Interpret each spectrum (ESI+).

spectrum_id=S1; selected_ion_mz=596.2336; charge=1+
73.0289:0.023;
89.0600:0.531 "C4H9O2+";
133.0856:0.072 "C6H13O3+";
149.0231:1.000 "C8H5O3+";
193.0491:0.205 "C10H9O4+";
237.0751:0.192;
281.1013:0.237 "C14H17O6+";
473.1433:0.332
Assignment: Likely formula C28H34O13 ([M+NH4]+, ion C28H38NO13+). Confidence 0.99. RT 6.1 min.
Structure candidates for C28H34O13 [M+NH4]+, most likely first: O=C(OCCOCCO)c1ccccc1C(=O)OCCOCCOC(=O)c1ccccc1C(=O)OCCOCCO (27%) | something else (73%)

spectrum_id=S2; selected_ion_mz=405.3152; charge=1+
81.0703:0.078 "C6H9+";
95.0856:0.126 "C7H11+";
105.0702:0.072 "C8H9+";
107.0857:0.073 "C8H11+";
109.1014:0.132 "C8H13+";
119.0856:0.081 "C9H11+";
121.1013:0.071 "C9H13+";
133.1011:0.104 "C10H13+";
135.1166:0.071 "C10H15+";
145.1013:0.079 "C11H13+";
147.1164:0.060 "C11H15+";
149.1322:0.070 "C11H17+";
159.1169:0.060 "C12H15+";
161.1322:0.060 "C12H17+";
171.1166:0.086 "C13H15+";
173.1319:0.088;
175.1483:0.078 "C13H19+";
185.1317:0.161;
187.1481:0.284 "C14H19+";
197.1326:0.075 "C15H17+";
199.1477:0.121 "C15H19+";
201.1638:0.100 "C15H21+";
211.1473:0.113;
213.1631:0.066;
215.1788:0.060;
265.1944:0.074;
387.3039:0.111 "C29H39+ loss of H2O";
405.3147:1.000 "precursor"
Assignment: The ion is C29H41O+. Confidence 0.93. RT 5.7 min.

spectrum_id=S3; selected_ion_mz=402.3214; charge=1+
60.0451:0.675 "C2H6NO+";
63.9250:0.028;
87.0444:0.037;
95.0856:0.036;
128.0708:0.085 "C6H10NO2+";
144.0656:0.031;
146.0809:1.000 "C6H12NO3+";
172.1841:0.032;
270.2790:0.067 "C17H36NO+";
282.2785:0.342 "C18H36NO+";
300.2893:0.345 "C18H38NO2+";
336.2925:0.041;
366.3013:0.075 "C22H40NO3+ loss of 2 H2O";
384.3110:0.084 "C22H42NO4+ loss of H2O";
402.3205:0.859 "precursor"
Assignment: Best ion formula, uncertain: C22H44NO5+. Confidence 0.87. RT 7.3 min.

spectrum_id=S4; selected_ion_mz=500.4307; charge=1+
60.0451:0.386 "C2H6NO+";
74.0606:0.015;
226.1796:0.076;
244.1903:0.729 "C13H26NO3+";
265.2524:0.017;
270.2775:0.017;
282.2787:0.182 "C18H36NO+";
300.2891:0.317 "C18H38NO2+";
464.4113:0.022;
482.4197:0.099 "C29H56NO4+ loss of H2O";
500.4302:1.000 "precursor"
Assignment: [M+H]+ of Cer 29:1;O4, C29H57NO5. Confidence 0.93. RT 7.5 min.

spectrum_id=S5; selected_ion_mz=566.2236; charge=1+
59.0499:0.056 "C3H7O+";
89.0601:0.359 "C4H9O2+";
92.0466:0.031;
99.0783:0.033;
114.1121:0.036;
114.9608:0.034;
148.0462:0.033;
149.0232:1.000 "C8H5O3+";
189.0549:0.078 "C11H9O3+";
193.0498:0.127 "C10H9O4+";
207.0648:0.369 "C11H11O4+";
232.7659:0.036;
237.0754:0.077 "C12H13O5+";
251.0906:0.077;
254.8203:0.036;
281.1019:0.128 "C14H17O6+";
295.1168:0.269;
337.6667:0.070;
337.7033:0.084;
473.1450:0.066 "C24H25O10+ loss of C3H11NO2"
Assignment: Likely formula C27H32O12 ([M+NH4]+, ion C27H36NO12+). Confidence 0.96. RT 6.4 min.

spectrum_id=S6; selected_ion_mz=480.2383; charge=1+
57.9159:0.033;
72.9852:0.037;
135.0804:0.102 "C9H11O+";
149.0961:0.151 "C10H13O+";
203.1875:0.043;
204.0658:0.051 "C11H10NO3+";
270.1125:0.134 "C16H16NO3+";
284.1274:0.110 "C14H20O6+•";
285.0057:0.049;
337.6591:0.092;
402.2058:0.123 "C26H28NO3+ loss of C2H6O3";
420.2175:0.167 "C26H30NO4+ loss of C2H4O2";
465.2136:0.112 "C27H31NO6+•";
480.2375:1.000 "precursor"
Assignment: The ion is C28H34NO6+. Confidence 0.95. RT 7.1 min.

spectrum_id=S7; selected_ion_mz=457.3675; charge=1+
95.0861:0.297 "C7H11+";
107.0863:0.182 "C8H11+";
109.1017:0.213 "C8H13+";
135.1169:0.281 "C10H15+";
147.1166:0.163 "C11H15+";
149.1328:0.224 "C11H17+";
159.1170:0.131 "C12H15+";
161.1322:0.162 "C12H17+";
163.1485:0.159 "C12H19+";
173.1324:0.135 "C13H17+";
175.1483:0.422 "C13H19+";
177.1634:0.342 "C13H21+";
187.1474:0.323;
189.1637:0.252 "C14H21+";
191.1434:0.209 "C13H19O+";
191.1789:0.455;
201.1633:0.244 "C15H21+";
203.1799:0.401 "C15H23+";
205.1592:0.197 "C14H21O+";
213.1643:0.218 "C16H21+";
215.1797:0.194 "C16H23+";
227.1805:0.158 "C17H23+";
231.1734:0.402;
249.1844:0.429 "C16H25O2+";
393.3526:0.246 "C29H45+ loss of CH2O2 + H2O";
421.3466:1.000 "C30H45O+ loss of 2 H2O";
439.3588:0.595 "C30H47O2+ loss of H2O";
457.3689:0.817 "precursor"
Assignment: The ion is C30H49O3+. Confidence 1.00. RT 5.3 min.

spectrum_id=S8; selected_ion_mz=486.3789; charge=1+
60.0451:0.140 "C2H6NO+";
74.0606:0.010 "C3H8NO+";
81.0703:0.006;
95.0859:0.008 "C7H11+";
105.0701:0.009 "C8H9+";
123.0806:0.006;
133.0646:0.009 "C9H9O+";
151.0751:0.064 "C9H11O2+";
169.0856:0.030 "C9H13O3+";
212.1281:0.009 "C11H18NO3+";
230.1383:0.184 "C11H20NO4+";
265.2517:0.006;
282.2786:0.059 "C18H36NO+";
300.2890:0.091 "C18H38NO2+";
318.2997:0.067 "C18H40NO3+";
432.3484:0.007;
450.3578:0.029 "C27H48NO4+ loss of 2 H2O";
468.3680:0.034 "C27H50NO5+ loss of H2O";
486.3785:1.000 "precursor"
Assignment: The ion is C27H52NO6+. Confidence 0.92. RT 7.3 min.

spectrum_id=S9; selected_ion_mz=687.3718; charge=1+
58.9355:0.043;
72.9686:0.048;
83.0130:0.051 "C4H3O2+";
93.9599:0.048;
144.0703:0.051;
199.0212:0.065 "C6H8NaO6+";
214.9832:0.050;
362.3888:0.054;
376.8508:0.053;
467.3474:0.249;
511.3392:1.000 "C30H48NaO5+";
643.3776:0.121;
687.3719:0.351 "precursor"
Assignment: The ion is C36H56NaO11+. Confidence 0.91. RT 5.7 min.

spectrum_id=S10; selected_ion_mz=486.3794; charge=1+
60.0451:0.249 "C2H6NO+";
72.0451:0.029;
74.0605:0.052 "C3H8NO+";
79.0550:0.029;
81.0703:0.108 "C6H9+";
93.0703:0.028;
95.0858:0.125 "C7H11+";
105.0700:0.077 "C8H9+";
107.0859:0.029;
109.0649:0.114 "C7H9O+";
121.0654:0.021;
123.0805:0.101 "C8H11O+";
133.0648:0.045 "C9H9O+";
151.0752:0.664 "C9H11O2+";
169.0861:0.032;
176.1071:0.021;
194.1174:0.053 "C11H16NO2+";
212.1279:0.225 "C11H18NO3+";
230.1386:0.029;
282.2783:0.106;
300.2892:0.176 "C18H38NO2+";
318.2998:1.000 "C18H40NO3+";
432.3458:0.045;
450.3567:0.130 "C27H48NO4+ loss of 2 H2O";
468.3680:0.478 "C27H50NO5+ loss of H2O";
486.3785:0.366 "precursor"
Assignment: The ion is C27H52NO6+. Confidence 0.92. RT 6.9 min.

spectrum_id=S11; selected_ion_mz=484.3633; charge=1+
60.0451:0.116 "C2H6NO+";
72.0449:0.005;
74.0605:0.007;
81.0702:0.011 "C6H9+";
95.0856:0.009 "C7H11+";
105.0702:0.010 "C8H9+";
123.0803:0.007;
133.0648:0.012 "C9H9O+";
151.0751:0.044 "C9H11O2+";
169.0856:0.027 "C9H13O3+";
212.1279:0.007 "C11H18NO3+";
228.1223:0.010;
230.1383:0.169 "C11H20NO4+";
280.2635:0.039 "C18H34NO+";
298.2734:0.063 "C18H36NO2+";
316.2838:0.059;
448.3425:0.027 "C27H46NO4+ loss of 2 H2O";
466.3527:0.034 "C27H48NO5+ loss of H2O";
484.3626:1.000 "precursor"
Assignment: Best ion formula, uncertain: C27H50NO6+. Confidence 0.64. RT 7.2 min.

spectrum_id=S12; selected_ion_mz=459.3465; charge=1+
60.9942:0.043;
65.9878:0.051;
83.0860:0.048 "C6H11+";
109.1013:0.795 "C8H13+";
127.1117:1.000 "C8H15O+";
156.8566:0.065;
182.2164:0.053;
191.1063:0.065 "C12H15O2+";
240.8567:0.054;
297.2201:0.055;
325.2162:0.078;
337.6617:0.116;
337.7839:0.062;
339.2314:0.053;
342.6587:0.050;
441.3386:0.089 "C29H45O3+ loss of H2O";
459.3460:0.273 "precursor"
Assignment: The ion is C29H47O4+. Confidence 0.97. RT 6.8 min.

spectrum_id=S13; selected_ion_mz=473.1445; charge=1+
82.8707:0.023;
109.1013:0.027;
165.0910:0.148 "C10H13O2+";
181.0509:0.026;
191.0709:0.077 "C11H11O3+";
285.9850:0.024;
292.0743:0.043;
293.0816:0.034;
311.0912:0.048 "C18H15O5+";
321.0750:0.026;
337.6645:0.062;
337.7033:0.041;
338.0783:0.048;
339.0868:0.070 "C19H15O6+";
339.7340:0.028;
343.1190:0.074 "C19H19O6+";
353.1012:0.765 "C20H17O6+";
353.1429:0.040;
367.0816:0.104 "C20H15O7+";
371.1133:0.092 "C20H19O7+";
381.0973:0.027;
384.0305:0.026;
397.0909:0.058 "C21H17O8+ loss of C3H8O2";
399.1065:1.000 "C21H19O8+ loss of C3H6O2";
428.4373:0.036;
439.0173:0.029
Assignment: Best ion formula, uncertain: C24H25O10+. Confidence 0.51. RT 6.1 min.

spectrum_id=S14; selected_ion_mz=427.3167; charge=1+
81.0704:0.036;
83.0609:0.075 "C4H7N2+";
84.0448:0.144 "C4H6NO+";
95.0857:0.043 "C7H11+";
101.0711:0.105 "C4H9N2O+";
102.0552:0.071 "C4H8NO2+";
109.1014:0.027;
123.1169:0.026;
129.0657:0.605 "C5H9N2O2+";
130.0497:1.000 "C5H8NO3+";
135.1170:0.027;
147.0762:0.562 "C5H11N2O3+";
148.0601:0.023;
149.1324:0.029;
163.1483:0.020;
263.2365:0.088 "C18H31O+";
280.2628:0.029;
391.2952:0.025;
392.2793:0.039;
409.3059:0.129 "C23H41N2O4+ loss of H2O"
Assignment: Likely formula C23H42N2O5 ([M+H]+, ion C23H43N2O5+). Likely class: Carboxylic acids and derivatives. Confidence 0.95. RT 7.3 min.

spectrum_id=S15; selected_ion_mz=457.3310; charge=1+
57.0703:0.043 "C4H9+";
67.0641:0.047;
105.0700:0.061 "C8H9+";
109.0423:0.058;
109.1012:0.862 "C8H13+";
111.0798:0.049 "C7H11O+";
121.1007:0.065 "C9H13+";
127.1116:1.000 "C8H15O+";
137.1325:0.175 "C10H17+";
187.1483:0.073 "C14H19+";
232.9043:0.059;
245.1530:0.096;
295.2043:0.064;
311.2372:0.101 "C22H31O+";
323.1999:0.119;
329.2466:0.132;
337.6510:0.090;
337.6863:0.136;
341.2102:0.135;
359.2208:0.219;
439.3203:0.311 "C29H43O3+ loss of H2O";
457.3303:0.596 "precursor"
Assignment: The ion is C29H45O4+. Confidence 0.97. RT 6.0 min.

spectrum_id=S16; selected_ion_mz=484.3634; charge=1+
60.0451:0.268 "C2H6NO+";
72.0448:0.051 "C3H6NO+";
74.0606:0.049 "C3H8NO+";
79.0547:0.041 "C6H7+";
81.0702:0.122 "C6H9+";
95.0858:0.165 "C7H11+";
105.0701:0.076 "C8H9+";
109.0653:0.073 "C7H9O+";
123.0802:0.134 "C8H11O+";
133.0645:0.058 "C9H9O+";
151.0750:0.630 "C9H11O2+";
194.1180:0.044 "C11H16NO2+";
212.1280:0.249 "C11H18NO3+";
225.0817:0.036;
225.2644:0.043;
230.1382:0.064 "C11H20NO4+";
280.2628:0.149 "C18H34NO+";
298.2735:0.070 "C18H36NO2+";
316.2841:1.000 "C18H38NO3+";
323.8089:0.044;
337.6760:0.144;
366.8186:0.047;
392.1396:0.050;
395.2579:0.041;
428.4144:0.052;
448.3416:0.102 "C27H46NO4+ loss of 2 H2O";
466.3521:0.461 "C27H48NO5+ loss of H2O";
484.3636:0.379 "precursor"
Assignment: The ion is C27H50NO6+. Confidence 0.94. RT 6.7 min.

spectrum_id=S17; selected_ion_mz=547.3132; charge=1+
72.0813:0.051 "C4H10N+";
84.0812:0.090 "C5H10N+";
86.0968:1.000 "C5H12N+";
114.0915:0.226 "C6H12NO+";
142.0855:0.073;
182.0812:0.072 "C9H12NO3+";
197.1649:0.111 "C11H21N2O+";
202.1225:0.069 "C13H16NO+";
203.2390:0.038;
225.1599:0.134 "C12H21N2O2+";
231.1013:0.081 "C14H15O3+";
248.1279:0.545 "C14H18NO3+";
253.1541:0.383 "C13H21N2O3+";
261.9600:0.040;
265.1541:0.179 "C14H21N2O3+";
293.1494:0.128 "C15H21N2O4+";
295.1644:0.149;
337.6510:0.074;
338.2443:0.060 "C18H32N3O3+";
361.2101:0.236 "C15H29N4O6+";
366.2355:0.062;
378.2386:0.133 "C20H32N3O4+";
388.2202:0.079;
389.2085:0.096 "C21H29N2O5+";
406.2318:0.500;
434.2276:0.106 "C22H32N3O6+";
529.3069:0.041;
547.3062:0.349
Assignment: Likely formula C28H42N4O7 ([M+H]+, ion C28H43N4O7+). Likely class: Carboxylic acids and derivatives. Confidence 0.98. RT 5.8 min.
Structure candidates for C28H42N4O7 [M+H]+, most likely first: CC(=O)NC(C(=O)NC1C(=O)NC(CC(C)C)C(=O)NC(C(=O)O)Cc2ccc(cc2)OC1C(C)C)C(C)C (in silico) (11%) | something else (89%)

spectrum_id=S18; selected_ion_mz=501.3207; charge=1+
95.0858:0.086 "C7H11+";
109.1012:0.031 "C8H13+";
119.0860:0.050 "C9H11+";
133.1010:0.023 "C10H13+";
145.1018:0.030 "C11H13+";
147.1171:0.027 "C11H15+";
159.1165:0.025 "C12H15+";
173.1326:0.055 "C13H17+";
175.1479:0.034 "C13H19+";
185.1318:0.056;
187.1476:0.101;
189.1637:0.040 "C14H21+";
199.1477:0.025 "C15H19+";
201.1631:0.040;
203.1429:0.029 "C14H19O+";
205.1588:0.056 "C14H21O+";
215.1430:0.032 "C15H19O+";
219.1375:0.041 "C14H19O2+";
231.1380:0.030 "C15H19O2+";
233.1531:0.077 "C15H21O2+";
325.2183:0.024 "C22H29O2+";
391.2961:0.025;
419.2943:0.058 "C29H39O2+ loss of CH6O4";
437.3040:0.112 "C29H41O3+ loss of CH2O2 + H2O";
455.3159:0.071 "C29H43O4+ loss of CH2O2";
465.3000:0.053 "C30H41O4+ loss of 2 H2O";
483.3097:0.179 "C30H43O5+ loss of H2O";
501.3205:1.000 "precursor"
Assignment: The ion is C30H45O6+. Confidence 0.99. RT 6.1 min.

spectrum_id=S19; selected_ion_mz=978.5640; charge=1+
81.9449:0.045;
85.0288:0.423 "C4H5O2+";
97.0284:0.054 "C5H5O2+";
109.0284:0.065;
123.8641:0.048;
127.0389:0.180 "C6H7O3+";
145.0493:0.664 "C6H9O4+";
149.1319:0.080;
163.0599:0.288 "C6H11O5+";
177.1638:0.071;
189.1641:0.053;
201.1633:0.103;
203.1807:0.073;
215.1769:0.062;
325.1112:0.182 "C22H15NO2+•";
393.3495:0.214;
403.3347:0.064;
421.3463:0.681 "C30H45O+";
439.3572:1.000 "C30H47O2+";
457.3661:0.593;
489.9364:0.055;
702.0952:0.056;
857.8054:0.060
Assignment: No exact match. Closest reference: Mogroside III-A1, CC(CCC(OC1OC(COC2OC(CO)C(O)C(O)C2O)C(O)C(O)C1OC1OC(CO)C(O)C(O)C1O)C(C)(C)O)C1CCC2(C)C3CC=C4C(CCC(O)C4(C)C)C3(C)C(O)CC12C ([M+NH4]+ 980.5789), shifted by -2.0157 (-H2). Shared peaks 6, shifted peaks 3. That gives C48H80O19 ([M+NH4]+). The formula is firmer than the structure. RT 5.3 min.

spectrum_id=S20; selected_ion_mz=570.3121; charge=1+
85.0287:0.205 "C4H5O2+";
97.0288:0.035;
103.0388:0.027;
115.0389:0.045 "C5H7O3+";
123.1173:0.043 "C9H15+";
127.0392:0.023;
131.0338:0.080 "C5H7O4+";
141.0181:0.067 "C6H5O4+";
145.0494:0.062 "C6H9O4+";
159.0287:0.157 "C6H7O5+";
169.8541:0.020;
177.0391:1.000 "C6H9O6+";
179.1792:0.040;
197.1888:0.052;
214.1208:0.021;
263.2490:0.022;
321.0000:0.021;
468.5306:0.023;
481.6789:0.022;
526.9678:0.023
Assignment: Likely formula C25H44O13 ([M+NH4]+, ion C25H48NO13+). Confidence 0.95. RT 4.5 min.

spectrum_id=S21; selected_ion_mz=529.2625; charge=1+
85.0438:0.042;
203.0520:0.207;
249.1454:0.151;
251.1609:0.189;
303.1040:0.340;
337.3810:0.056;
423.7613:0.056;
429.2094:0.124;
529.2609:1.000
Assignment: No confident match or formula. RT 4.9 min.

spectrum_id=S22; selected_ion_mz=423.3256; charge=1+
95.0859:0.140 "C7H11+";
109.1015:0.117 "C8H13+";
121.1013:0.104 "C9H13+";
133.1010:0.093 "C10H13+";
145.1009:0.082 "C11H13+";
147.1165:0.097 "C11H15+";
159.1165:0.077 "C12H15+";
161.1323:0.079 "C12H17+";
163.1478:0.081 "C12H19+";
171.1168:0.109 "C13H15+";
173.1327:0.145 "C13H17+";
175.1478:0.108 "C13H19+";
185.1325:0.169 "C14H17+";
187.1477:0.161 "C14H19+";
191.1424:0.139;
199.1479:0.079 "C15H19+";
201.1639:0.093 "C15H21+";
203.1431:0.086 "C14H19O+";
205.1586:0.104 "C14H21O+";
211.1479:0.180 "C16H19+";
213.1635:0.094 "C16H21+";
217.1587:0.087 "C15H21O+";
229.1585:0.232 "C16H21O+";
231.1745:0.133 "C16H23O+";
283.2057:0.153 "C20H27O+";
387.3040:0.077 "C29H39+ loss of 2 H2O";
405.3146:0.466 "C29H41O+ loss of H2O";
423.3258:1.000 "precursor"
Assignment: The ion is C29H43O2+. Confidence 0.94. RT 5.8 min.

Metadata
Species: Aucuba japonica
Mass spectrometer: Orbitrap Fusion
Run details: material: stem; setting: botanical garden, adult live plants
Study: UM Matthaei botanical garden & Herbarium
